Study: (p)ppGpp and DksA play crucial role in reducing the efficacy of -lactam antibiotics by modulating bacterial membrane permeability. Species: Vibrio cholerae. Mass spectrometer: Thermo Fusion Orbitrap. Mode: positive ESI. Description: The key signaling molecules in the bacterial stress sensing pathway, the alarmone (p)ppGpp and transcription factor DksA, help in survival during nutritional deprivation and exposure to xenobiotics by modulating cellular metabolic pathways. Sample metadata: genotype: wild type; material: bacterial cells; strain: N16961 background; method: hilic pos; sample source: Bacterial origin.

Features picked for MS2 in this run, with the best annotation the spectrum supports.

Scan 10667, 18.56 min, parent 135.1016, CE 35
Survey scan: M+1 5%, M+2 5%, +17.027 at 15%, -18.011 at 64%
59.0495	100 (C3H7O+ (loss of C3H8O2))
60.9145	16
131.8714	16
98.8562	16
111.9331	15
77.0424	15
Assignment: Ion C6H15O3+, likely [M+H]+ of C6H14O3; structure open.
Chance of each structure for C6H14O3 [M+H]+: 1,2,6-Hexanetriol, OCCCCC(O)CO, p=43%; Diglyme, COCCOCCOC, p=11%; poly(propylene glycol) macromolecule, CC(O)COC(C)CO, p=5%; something else, p=41%

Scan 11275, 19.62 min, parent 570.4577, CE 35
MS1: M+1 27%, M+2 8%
89.0602	100 (C4H9O2+)
371.2289	89 (C16H35O9+)
133.0864	65 (C6H13O3+)
177.1128	18 (C8H17O4+)
176.8756	15
570.4590	12 (C29H64NO9+ precursor)
221.1392	7 (C10H21O5+)
327.2020	7 (C14H31O8+)
112.8958	6
553.4295	5
Assignment: Ion C29H64NO9+, likely [M+NH4]+ of C29H60O9; structure open. Class: Organooxygen compounds.
Chance of each structure for C29H60O9 [M+NH4]+: CCCCCCCCCCCC(C)OCCOCCOCCOCCOCCOCCOCCOCCO, p=26%; CCCCCCCCCCCCCOCCOCCOCCOCCOCCOCCOCCOCCO, p=14%; CCCCCCCCCCC(CC)OCCOCCOCCOCCOCCOCCOCCOCCO (in silico), p=4%; CCCCCCC(CCCCCC)OCCOCCOCCOCCOCCOCCOCCOCCO (in silico), p=3%; something else, p=53%

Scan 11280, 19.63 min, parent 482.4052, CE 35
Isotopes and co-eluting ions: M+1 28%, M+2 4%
283.1762	100 (C12H27O7+)
89.0601	95
133.0864	61
177.1124	16
176.8753	8
401.0724	5
57.0702	5 (C4H9+)
206.1746	5
82.9205	5
112.8961	4
Assignment: Ion C25H56NO7+, likely [M+NH4]+ of C25H52O7; structure open. Class: Organooxygen compounds.
Chance of each structure for C25H52O7 [M+NH4]+: CCCCCCCCCCCCCOCCOCCOCCOCCOCCOCCO, p=28%; CCCCCCCCCCCC(C)OCCOCCOCCOCCOCCOCCO (in silico), p=6%; something else, p=66%
